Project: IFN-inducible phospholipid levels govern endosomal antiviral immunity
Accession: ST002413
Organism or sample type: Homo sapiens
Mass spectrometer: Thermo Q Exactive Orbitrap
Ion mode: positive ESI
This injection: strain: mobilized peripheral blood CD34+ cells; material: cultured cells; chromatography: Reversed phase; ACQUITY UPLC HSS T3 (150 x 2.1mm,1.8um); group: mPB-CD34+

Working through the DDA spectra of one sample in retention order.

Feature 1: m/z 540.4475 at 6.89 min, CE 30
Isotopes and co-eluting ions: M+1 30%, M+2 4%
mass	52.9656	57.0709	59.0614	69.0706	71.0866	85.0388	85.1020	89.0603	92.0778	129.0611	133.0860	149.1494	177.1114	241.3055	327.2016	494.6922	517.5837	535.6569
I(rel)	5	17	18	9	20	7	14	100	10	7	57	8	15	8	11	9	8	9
ann	-	C4H9+	-	C5H9+	C5H11+	-	C6H13+	-	-	-	-	-	-	-	-	-	-	-
What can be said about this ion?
Ion C28H62NO8+, likely [M+NH4]+ of C28H58O8; structure open. Class: Organooxygen compounds.
Chance of each structure for C28H58O8 [M+NH4]+: CCCCCCCCCCCCCCOCCOCCOCCOCCOCCOCCOCCO, p=0.53; none of these, p=0.47

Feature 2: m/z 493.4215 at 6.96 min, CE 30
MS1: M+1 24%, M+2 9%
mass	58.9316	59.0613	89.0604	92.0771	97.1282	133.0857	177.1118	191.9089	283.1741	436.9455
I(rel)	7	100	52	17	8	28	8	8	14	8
ann	-	C2H7N2+	-	-	-	-	-	-	-	-
What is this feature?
Composition C26H57N2O6+; not identified further. Another ion of the same compound would help confirm this.

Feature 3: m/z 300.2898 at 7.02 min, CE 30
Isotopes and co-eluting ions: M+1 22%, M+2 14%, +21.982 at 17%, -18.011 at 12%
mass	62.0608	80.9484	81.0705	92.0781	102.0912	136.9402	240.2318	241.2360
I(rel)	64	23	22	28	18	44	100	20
ann	C2H8NO+	-	C6H9+	-	C5H12NO+	-	-	-
What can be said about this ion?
N-acylethanolamine; NAE 16:0; C18H37NO2; [M+H]+.

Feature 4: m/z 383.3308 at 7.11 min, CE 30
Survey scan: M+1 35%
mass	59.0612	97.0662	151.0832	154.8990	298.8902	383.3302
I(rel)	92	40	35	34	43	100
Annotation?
No annotation.

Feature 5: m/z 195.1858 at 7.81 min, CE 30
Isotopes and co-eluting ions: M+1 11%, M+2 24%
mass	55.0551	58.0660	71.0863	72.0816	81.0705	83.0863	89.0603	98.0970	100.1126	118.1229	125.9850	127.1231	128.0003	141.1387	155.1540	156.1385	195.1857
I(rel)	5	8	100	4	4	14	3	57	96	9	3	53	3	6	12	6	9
ann	C4H7+	C3H8N+	C5H11+	-	-	C6H11+	-	C6H12N+ loss of C6H11N	C6H14N+ loss of C6H9N	-	-	C7H15N2+ loss of C5H8	-	C8H17N2+ loss of C4H6	C9H19N2+ loss of C3H4	-	precursor
What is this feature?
Composition C12H23N2+; not identified further.

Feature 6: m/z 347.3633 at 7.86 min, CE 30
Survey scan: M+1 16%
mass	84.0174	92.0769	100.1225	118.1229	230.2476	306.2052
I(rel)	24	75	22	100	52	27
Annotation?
Not annotated.

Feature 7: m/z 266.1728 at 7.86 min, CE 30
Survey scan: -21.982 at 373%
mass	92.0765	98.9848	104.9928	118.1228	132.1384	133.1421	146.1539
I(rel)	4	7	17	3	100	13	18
ann	-	-	-	-	C7H18NO+	-	C8H20NO+
Best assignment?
Composition C13H25NNaO3+; not identified further. Another ion of the same compound would help confirm this.

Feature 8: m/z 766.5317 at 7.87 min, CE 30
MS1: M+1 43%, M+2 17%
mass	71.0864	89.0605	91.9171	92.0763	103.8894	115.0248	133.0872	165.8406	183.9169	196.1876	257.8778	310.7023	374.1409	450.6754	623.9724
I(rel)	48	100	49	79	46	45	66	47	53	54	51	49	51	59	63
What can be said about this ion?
Not annotated.

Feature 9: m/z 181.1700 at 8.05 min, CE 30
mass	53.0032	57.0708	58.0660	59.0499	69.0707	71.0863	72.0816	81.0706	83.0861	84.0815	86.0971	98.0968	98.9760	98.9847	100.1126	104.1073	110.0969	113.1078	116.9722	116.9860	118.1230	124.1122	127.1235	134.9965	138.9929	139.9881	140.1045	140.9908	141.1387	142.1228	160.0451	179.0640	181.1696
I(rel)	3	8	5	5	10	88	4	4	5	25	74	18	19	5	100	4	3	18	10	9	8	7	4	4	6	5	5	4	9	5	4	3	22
ann	-	C4H9+	C3H8N+	-	C5H9+	C5H11+	-	-	C6H11+ loss of C5H10N2	C5H10N+ loss of C6H11N	C5H12N+ loss of C6H9N	C6H12N+ loss of C5H9N	-	-	C6H14N+ loss of C5H7N	-	-	C6H13N2+ loss of C5H8	-	-	-	C8H14N+ loss of C3H7N	C7H15N2+ loss of C4H6	-	-	-	-	-	C8H17N2+ loss of C3H4	-	-	-	precursor
Best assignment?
Composition C11H21N2+; not identified further.

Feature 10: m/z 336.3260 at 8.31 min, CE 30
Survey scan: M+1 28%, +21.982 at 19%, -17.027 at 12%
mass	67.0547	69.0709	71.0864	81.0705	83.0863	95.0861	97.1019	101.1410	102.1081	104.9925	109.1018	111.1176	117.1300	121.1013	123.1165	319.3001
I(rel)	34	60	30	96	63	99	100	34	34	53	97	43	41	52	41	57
ann	C5H7+	C5H9+	C5H11+	C6H9+	C6H11+	C7H11+	C7H13+	-	-	-	C8H13+	C8H15+	-	C9H13+	C9H15+	C22H39O+ loss of NH3
Best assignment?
Composition C22H42NO+; not identified further.

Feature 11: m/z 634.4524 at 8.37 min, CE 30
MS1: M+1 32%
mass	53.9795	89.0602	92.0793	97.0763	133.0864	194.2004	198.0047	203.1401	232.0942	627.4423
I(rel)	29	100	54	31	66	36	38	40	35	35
ann	-	C4H9O2+	-	-	C6H13O3+	-	C7H4NO6+	-	-	-
Which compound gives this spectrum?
Composition C33H64NO10+; not identified further.

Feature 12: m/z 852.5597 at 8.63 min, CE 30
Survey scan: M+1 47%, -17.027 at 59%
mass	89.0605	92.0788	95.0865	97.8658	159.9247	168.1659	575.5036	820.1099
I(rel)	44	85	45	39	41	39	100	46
ann	C4H9O2+	-	C7H11+	-	-	-	-	-
Identity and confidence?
[M+NH4]+ of PI 34:2, C43H79O13P (rule-based lipid annotation). Only the total of carbons and double bonds is known.

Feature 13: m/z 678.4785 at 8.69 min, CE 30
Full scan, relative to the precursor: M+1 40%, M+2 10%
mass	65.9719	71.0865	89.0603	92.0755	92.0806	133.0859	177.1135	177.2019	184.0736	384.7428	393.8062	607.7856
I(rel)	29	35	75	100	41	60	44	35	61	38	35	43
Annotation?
No annotation.

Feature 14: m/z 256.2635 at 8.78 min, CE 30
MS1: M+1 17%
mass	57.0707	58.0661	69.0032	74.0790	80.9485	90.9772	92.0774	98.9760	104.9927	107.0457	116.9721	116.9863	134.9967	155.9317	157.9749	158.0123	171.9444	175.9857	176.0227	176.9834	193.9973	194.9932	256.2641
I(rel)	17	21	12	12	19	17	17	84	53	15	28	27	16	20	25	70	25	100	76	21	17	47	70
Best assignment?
No annotation.

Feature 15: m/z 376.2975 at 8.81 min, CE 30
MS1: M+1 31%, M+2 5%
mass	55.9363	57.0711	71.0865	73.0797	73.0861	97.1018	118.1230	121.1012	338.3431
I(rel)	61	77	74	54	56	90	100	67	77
ann	-	C4H9+	C5H11+	-	-	C7H13+	C6H16NO+	C9H13+	-
Annotation?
Composition C22H43KNO+; not identified further. Another ion of the same compound would help confirm this.

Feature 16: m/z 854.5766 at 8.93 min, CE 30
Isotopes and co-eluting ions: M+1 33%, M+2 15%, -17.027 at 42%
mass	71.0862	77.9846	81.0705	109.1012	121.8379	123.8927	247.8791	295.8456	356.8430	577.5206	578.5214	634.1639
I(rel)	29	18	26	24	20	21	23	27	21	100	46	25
ann	C5H11+	-	C6H9+	C8H13+	-	-	-	-	-	C37H69O4+	-	-
Which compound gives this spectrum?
Level 3: PI 34:1 | C43H81O13P | [M+NH4]+. Only the total of carbons and double bonds is known.

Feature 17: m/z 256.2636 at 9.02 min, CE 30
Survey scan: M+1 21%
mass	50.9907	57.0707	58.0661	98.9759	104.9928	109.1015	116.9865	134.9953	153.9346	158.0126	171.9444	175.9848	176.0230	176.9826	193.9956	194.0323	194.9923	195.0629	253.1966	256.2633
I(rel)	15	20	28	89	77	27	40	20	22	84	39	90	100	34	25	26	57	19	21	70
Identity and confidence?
No confident match or formula.

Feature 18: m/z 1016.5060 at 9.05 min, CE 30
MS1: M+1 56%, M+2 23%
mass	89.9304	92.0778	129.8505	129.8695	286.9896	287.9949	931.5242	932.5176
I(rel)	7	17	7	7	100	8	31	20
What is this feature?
No confident match or formula.
